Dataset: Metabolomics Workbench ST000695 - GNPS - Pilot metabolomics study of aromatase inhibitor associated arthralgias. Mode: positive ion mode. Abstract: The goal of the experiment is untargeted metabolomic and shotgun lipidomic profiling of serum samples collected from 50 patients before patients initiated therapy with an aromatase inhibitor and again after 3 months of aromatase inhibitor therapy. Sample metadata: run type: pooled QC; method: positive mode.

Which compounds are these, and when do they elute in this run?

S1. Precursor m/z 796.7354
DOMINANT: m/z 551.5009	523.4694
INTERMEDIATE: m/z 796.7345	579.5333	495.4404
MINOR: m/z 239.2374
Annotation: Level 3: TG 46:0 | C49H94O6 | [M+NH4]+. It comes off at 10.4 min.
Peak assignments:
  m/z 495.4404 C31H59O4+
  m/z 579.5333 C37H71O4+
  m/z 796.7345 precursor

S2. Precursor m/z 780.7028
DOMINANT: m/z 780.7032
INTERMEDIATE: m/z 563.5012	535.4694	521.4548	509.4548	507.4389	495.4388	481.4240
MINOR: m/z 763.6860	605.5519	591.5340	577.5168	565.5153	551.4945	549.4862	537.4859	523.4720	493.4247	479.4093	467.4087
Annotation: Level 3: TG 45:1 | C48H90O6 | [M+NH4]+. It comes off at 10.0 min.
Peak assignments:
  m/z 479.4093 C30H55O4+
  m/z 481.4240 C30H57O4+
  m/z 493.4247 C31H57O4+
  m/z 509.4548 C32H61O4+
  m/z 521.4548 C33H61O4+
  m/z 523.4720 C33H63O4+
  m/z 549.4862 C35H65O4+
  m/z 591.5340 C38H71O4+
  m/z 780.7032 precursor

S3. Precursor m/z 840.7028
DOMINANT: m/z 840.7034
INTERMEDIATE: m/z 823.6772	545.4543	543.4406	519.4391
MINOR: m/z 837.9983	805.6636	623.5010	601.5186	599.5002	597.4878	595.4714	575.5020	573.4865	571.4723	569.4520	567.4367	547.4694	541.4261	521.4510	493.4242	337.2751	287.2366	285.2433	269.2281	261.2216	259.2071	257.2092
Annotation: Level 3: TG 50:6 | C53H90O6 | [M+NH4]+. It comes off at 9.6 min.
Peak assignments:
  m/z 259.2071 C18H27O+
  m/z 261.2216 C18H29O+
  m/z 269.2281 C20H29+
  m/z 285.2433 C17H33O3+
  m/z 287.2366 C20H31O+
  m/z 337.2751 C21H37O3+
  m/z 493.4242 C31H57O4+
  m/z 519.4391 C33H59O4+
  m/z 541.4261 C35H57O4+
  m/z 543.4406 C35H59O4+
  m/z 571.4723 C37H63O4+
  m/z 573.4865 C37H65O4+
  m/z 575.5020 C37H67O4+
  m/z 595.4714 C39H63O4+
  m/z 597.4878 C39H65O4+
  m/z 601.5186 C39H69O4+
  m/z 840.7034 precursor

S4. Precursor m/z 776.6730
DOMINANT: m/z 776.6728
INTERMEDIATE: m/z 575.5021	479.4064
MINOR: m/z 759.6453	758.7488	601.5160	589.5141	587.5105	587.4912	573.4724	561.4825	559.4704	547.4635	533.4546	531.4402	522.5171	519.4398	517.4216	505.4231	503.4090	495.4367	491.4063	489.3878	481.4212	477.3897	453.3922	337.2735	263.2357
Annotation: triacylglycerol; TG 45:3; C48H86O6; [M+NH4]+. Only the total of carbons and double bonds is known. It comes off at 9.6 min.
Peak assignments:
  m/z 337.2735 C21H37O3+
  m/z 503.4090 C32H55O4+
  m/z 519.4398 C33H59O4+
  m/z 531.4402 C34H59O4+
  m/z 559.4704 C36H63O4+
  m/z 575.5021 C37H67O4+
  m/z 587.4912 C37H65NO4+•
  m/z 776.6728 precursor

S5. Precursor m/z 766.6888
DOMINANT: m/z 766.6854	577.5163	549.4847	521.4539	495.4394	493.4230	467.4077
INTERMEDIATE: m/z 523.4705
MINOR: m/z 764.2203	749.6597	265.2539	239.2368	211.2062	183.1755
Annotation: Lipid: TG 44:1 (C47H88O6, [M+NH4]+). It comes off at 9.8 min.
Peak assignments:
  m/z 495.4394 C31H59O4+
  m/z 523.4705 C33H63O4+

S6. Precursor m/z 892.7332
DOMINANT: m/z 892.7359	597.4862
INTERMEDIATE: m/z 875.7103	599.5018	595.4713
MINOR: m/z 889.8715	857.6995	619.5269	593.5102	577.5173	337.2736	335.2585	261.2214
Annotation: [M+NH4]+ of TG 54:8, C57H94O6 (rule-based lipid annotation). It comes off at 9.7 min.
Peak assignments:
  m/z 261.2214 C18H29O+
  m/z 577.5173 C37H69O4+
  m/z 595.4713 C39H63O4+
  m/z 597.4862 C39H65O4+
  m/z 599.5018 C39H67O4+
  m/z 857.6995 C57H93O5+ loss of H2O + NH3
  m/z 875.7103 C57H95O6+ loss of NH3
  m/z 892.7359 precursor

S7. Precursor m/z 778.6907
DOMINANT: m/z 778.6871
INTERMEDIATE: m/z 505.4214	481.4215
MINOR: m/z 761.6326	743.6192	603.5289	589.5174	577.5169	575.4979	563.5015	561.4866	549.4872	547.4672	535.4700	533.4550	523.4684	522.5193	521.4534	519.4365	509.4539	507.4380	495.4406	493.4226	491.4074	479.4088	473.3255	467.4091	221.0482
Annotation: [M+NH4]+ of TG 45:2, C48H88O6 (rule-based lipid annotation). It comes off at 9.8 min.
Peak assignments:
  m/z 467.4091 C29H55O4+
  m/z 479.4088 C30H55O4+
  m/z 495.4406 C31H59O4+
  m/z 533.4550 C34H61O4+
  m/z 549.4872 C35H65O4+
  m/z 561.4866 C36H65O4+
  m/z 589.5174 C38H69O4+
  m/z 778.6871 precursor

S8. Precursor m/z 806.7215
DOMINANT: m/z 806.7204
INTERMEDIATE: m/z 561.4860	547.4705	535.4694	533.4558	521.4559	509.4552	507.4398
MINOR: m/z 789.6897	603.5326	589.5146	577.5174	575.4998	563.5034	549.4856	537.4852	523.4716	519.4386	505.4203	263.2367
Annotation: Lipid: TG 47:2 (C50H92O6, [M+NH4]+). It comes off at 10.1 min.
Peak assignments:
  m/z 507.4398 C32H59O4+
  m/z 509.4552 C32H61O4+
  m/z 521.4559 C33H61O4+
  m/z 523.4716 C33H63O4+
  m/z 533.4558 C34H61O4+
  m/z 547.4705 C35H63O4+
  m/z 561.4860 C36H65O4+
  m/z 563.5034 C36H67O4+
  m/z 806.7204 precursor

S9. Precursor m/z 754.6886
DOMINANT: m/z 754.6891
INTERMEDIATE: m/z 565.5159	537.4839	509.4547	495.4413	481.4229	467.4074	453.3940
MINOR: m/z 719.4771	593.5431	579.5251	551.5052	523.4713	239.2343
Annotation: triacylglycerol; TG 43:0; C46H88O6; [M+NH4]+. It comes off at 10.0 min.
Peak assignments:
  m/z 453.3940 C28H53O4+
  m/z 495.4413 C31H59O4+
  m/z 523.4713 C33H63O4+
  m/z 551.5052 C35H67O4+
  m/z 754.6891 precursor

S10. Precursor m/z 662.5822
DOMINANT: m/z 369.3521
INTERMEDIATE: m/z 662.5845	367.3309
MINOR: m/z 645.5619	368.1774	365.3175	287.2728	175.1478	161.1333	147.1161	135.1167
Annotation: Fragments are those of a cholesteryl ester. Mass fits CE 18:4, C45H72O2, as [M+NH4]+. It comes off at 10.4 min.
Peak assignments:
  m/z 369.3521 C27H45+
  m/z 662.5845 precursor

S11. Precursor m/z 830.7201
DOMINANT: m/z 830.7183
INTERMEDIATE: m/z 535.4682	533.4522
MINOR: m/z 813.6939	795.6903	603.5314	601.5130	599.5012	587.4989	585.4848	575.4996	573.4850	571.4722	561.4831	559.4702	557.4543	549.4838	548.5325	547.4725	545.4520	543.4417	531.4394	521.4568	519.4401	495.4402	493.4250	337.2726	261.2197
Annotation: [M+NH4]+ of TG 49:4, C52H92O6 (rule-based lipid annotation). Sum composition; the individual chains are not resolved. It comes off at 9.9 min.
Peak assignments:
  m/z 493.4250 C31H57O4+
  m/z 495.4402 C31H59O4+
  m/z 519.4401 C33H59O4+
  m/z 521.4568 C33H61O4+
  m/z 531.4394 C34H59O4+
  m/z 543.4417 C35H59O4+
  m/z 547.4725 C35H63O4+
  m/z 571.4722 C37H63O4+
  m/z 795.6903 C52H91O5+ loss of H2O + NH3
  m/z 830.7183 precursor

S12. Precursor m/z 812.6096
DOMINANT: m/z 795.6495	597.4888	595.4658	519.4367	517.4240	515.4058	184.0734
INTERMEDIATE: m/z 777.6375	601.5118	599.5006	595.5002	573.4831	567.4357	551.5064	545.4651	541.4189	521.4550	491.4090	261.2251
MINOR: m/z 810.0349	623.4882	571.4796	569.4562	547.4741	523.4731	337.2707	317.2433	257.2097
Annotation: PC 38:3, C46H86NO8P, [M+H]+; phosphatidylcholine by its class-specific fragments. It comes off at 9.3 min.
Peak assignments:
  m/z 184.0734 C5H15NO4P+
  m/z 491.4090 C31H55O4+
  m/z 517.4240 C33H57O4+
  m/z 521.4550 C33H61O4+
  m/z 523.4731 C33H63O4+
  m/z 547.4741 C35H63O4+
  m/z 551.5064 C35H67O4+
  m/z 569.4562 C30H66O7P+
  m/z 597.4888 C32H70O7P+

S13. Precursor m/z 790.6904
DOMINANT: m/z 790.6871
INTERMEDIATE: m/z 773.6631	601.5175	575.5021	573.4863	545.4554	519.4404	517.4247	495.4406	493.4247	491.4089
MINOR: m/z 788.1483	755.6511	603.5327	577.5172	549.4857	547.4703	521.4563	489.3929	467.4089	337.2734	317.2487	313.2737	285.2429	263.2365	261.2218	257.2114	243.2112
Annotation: [M+NH4]+ of TG 46:3, C49H88O6 (rule-based lipid annotation). It comes off at 9.7 min.
Peak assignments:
  m/z 261.2218 C18H29O+
  m/z 313.2737 C19H37O3+
  m/z 489.3929 C31H53O4+
  m/z 491.4089 C31H55O4+
  m/z 493.4247 C31H57O4+
  m/z 495.4406 C31H59O4+
  m/z 517.4247 C33H57O4+
  m/z 519.4404 C33H59O4+
  m/z 521.4563 C33H61O4+
  m/z 545.4554 C35H61O4+
  m/z 547.4703 C35H63O4+
  m/z 573.4863 C37H65O4+
  m/z 575.5021 C37H67O4+
  m/z 601.5175 C39H69O4+
  m/z 773.6631 C49H89O6+ loss of NH3
  m/z 790.6871 precursor

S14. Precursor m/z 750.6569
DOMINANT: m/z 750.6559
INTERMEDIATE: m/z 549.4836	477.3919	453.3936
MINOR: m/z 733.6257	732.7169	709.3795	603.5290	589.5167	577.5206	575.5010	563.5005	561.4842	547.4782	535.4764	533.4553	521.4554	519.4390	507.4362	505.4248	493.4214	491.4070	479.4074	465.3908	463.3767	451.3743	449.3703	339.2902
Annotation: Lipid: TG 43:2 (C46H84O6, [M+NH4]+). Only the total of carbons and double bonds is known. It comes off at 9.5 min.
Peak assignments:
  m/z 453.3936 C28H53O4+
  m/z 463.3767 C29H51O4+
  m/z 505.4248 C32H57O4+
  m/z 521.4554 C33H61O4+
  m/z 533.4553 C34H61O4+
  m/z 535.4764 C34H63O4+
  m/z 577.5206 C37H69O4+
  m/z 750.6559 precursor

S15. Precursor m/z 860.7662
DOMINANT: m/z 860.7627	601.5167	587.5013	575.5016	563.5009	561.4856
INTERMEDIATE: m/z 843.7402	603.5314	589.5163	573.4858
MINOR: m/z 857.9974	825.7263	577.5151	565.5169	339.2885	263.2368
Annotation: Lipid: TG 51:3 (C54H98O6, [M+NH4]+). It comes off at 10.4 min.
Peak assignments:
  m/z 575.5016 C37H67O4+

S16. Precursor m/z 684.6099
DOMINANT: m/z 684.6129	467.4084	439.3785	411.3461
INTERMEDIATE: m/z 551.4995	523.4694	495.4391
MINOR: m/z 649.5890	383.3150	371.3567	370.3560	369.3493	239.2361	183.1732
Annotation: Level 3: TG 38:0 | C41H78O6 | [M+NH4]+. It comes off at 9.2 min.
Peak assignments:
  m/z 383.3150 C23H43O4+
  m/z 411.3461 C25H47O4+
  m/z 439.3785 C27H51O4+
  m/z 467.4084 C29H55O4+
  m/z 684.6129 precursor

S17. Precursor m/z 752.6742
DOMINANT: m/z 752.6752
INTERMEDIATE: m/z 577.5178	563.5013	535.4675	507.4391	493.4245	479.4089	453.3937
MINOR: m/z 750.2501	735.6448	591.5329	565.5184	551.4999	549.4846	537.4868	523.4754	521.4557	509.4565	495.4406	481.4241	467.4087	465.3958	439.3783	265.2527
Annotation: Lipid: TG 43:1 (C46H86O6, [M+NH4]+). It comes off at 9.7 min.
Peak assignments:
  m/z 453.3937 C28H53O4+
  m/z 465.3958 C29H53O4+
  m/z 467.4087 C29H55O4+
  m/z 479.4089 C30H55O4+
  m/z 481.4241 C30H57O4+
  m/z 493.4245 C31H57O4+
  m/z 495.4406 C31H59O4+
  m/z 509.4565 C32H61O4+
  m/z 521.4557 C33H61O4+
  m/z 537.4868 C34H65O4+
  m/z 577.5178 C37H69O4+
  m/z 591.5329 C38H71O4+
  m/z 752.6752 precursor

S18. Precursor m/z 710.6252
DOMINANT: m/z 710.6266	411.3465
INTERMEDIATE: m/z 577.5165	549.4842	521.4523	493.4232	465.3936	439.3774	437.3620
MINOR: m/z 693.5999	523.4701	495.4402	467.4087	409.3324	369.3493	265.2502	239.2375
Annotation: Lipid: TG 40:1 (C43H80O6, [M+NH4]+). It comes off at 9.3 min.
Peak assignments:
  m/z 411.3465 C25H47O4+
  m/z 437.3620 C27H49O4+
  m/z 439.3774 C27H51O4+
  m/z 465.3936 C29H53O4+
  m/z 467.4087 C29H55O4+
  m/z 495.4402 C31H59O4+
  m/z 710.6266 precursor

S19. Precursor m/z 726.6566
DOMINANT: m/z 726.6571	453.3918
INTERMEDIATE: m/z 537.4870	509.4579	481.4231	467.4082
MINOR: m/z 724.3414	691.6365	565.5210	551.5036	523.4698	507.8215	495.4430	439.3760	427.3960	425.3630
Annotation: Level 3: TG 41:0 | C44H84O6 | [M+NH4]+. It comes off at 9.7 min.
Peak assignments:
  m/z 425.3630 C26H49O4+
  m/z 467.4082 C29H55O4+
  m/z 495.4430 C31H59O4+
  m/z 509.4579 C32H61O4+
  m/z 537.4870 C34H65O4+
  m/z 551.5036 C35H67O4+
  m/z 565.5210 C36H69O4+
  m/z 726.6571 precursor

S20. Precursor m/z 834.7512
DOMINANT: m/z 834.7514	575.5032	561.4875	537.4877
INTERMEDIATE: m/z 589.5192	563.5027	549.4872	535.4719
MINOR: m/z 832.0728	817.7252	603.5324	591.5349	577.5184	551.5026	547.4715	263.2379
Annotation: triacylglycerol; TG 49:2; C52H96O6; [M+NH4]+. It comes off at 10.3 min.
Peak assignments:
  m/z 535.4719 C34H63O4+
  m/z 537.4877 C34H65O4+
  m/z 547.4715 C35H63O4+
  m/z 549.4872 C35H65O4+
  m/z 561.4875 C36H65O4+
  m/z 563.5027 C36H67O4+
  m/z 575.5032 C37H67O4+
  m/z 577.5184 C37H69O4+
  m/z 589.5192 C38H69O4+
  m/z 834.7514 precursor

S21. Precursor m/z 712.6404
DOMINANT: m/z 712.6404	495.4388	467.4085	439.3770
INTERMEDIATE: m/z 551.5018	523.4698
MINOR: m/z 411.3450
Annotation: Lipid: TG 40:0 (C43H82O6, [M+NH4]+). It comes off at 9.5 min.
Peak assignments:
  m/z 439.3770 C27H51O4+
  m/z 467.4085 C29H55O4+
  m/z 551.5018 C35H67O4+
  m/z 712.6404 precursor

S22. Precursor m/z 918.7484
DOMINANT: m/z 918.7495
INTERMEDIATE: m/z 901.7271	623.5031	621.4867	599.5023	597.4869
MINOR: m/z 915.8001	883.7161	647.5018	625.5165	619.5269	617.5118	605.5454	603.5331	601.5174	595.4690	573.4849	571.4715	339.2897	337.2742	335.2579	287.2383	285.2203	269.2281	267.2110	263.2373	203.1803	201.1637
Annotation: Level 3: TG 56:9 | C59H96O6 | [M+NH4]+. It comes off at 9.9 min.
Peak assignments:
  m/z 267.2110 C20H27+
  m/z 287.2383 C20H31O+
  m/z 337.2742 C21H37O3+
  m/z 597.4869 C39H65O4+
  m/z 599.5023 C39H67O4+
  m/z 603.5331 C39H71O4+
  m/z 621.4867 C41H65O4+
  m/z 623.5031 C41H67O4+
  m/z 647.5018 C43H67O4+
  m/z 883.7161 C59H95O5+ loss of H2O + NH3
  m/z 901.7271 C59H97O6+ loss of NH3
  m/z 918.7495 precursor
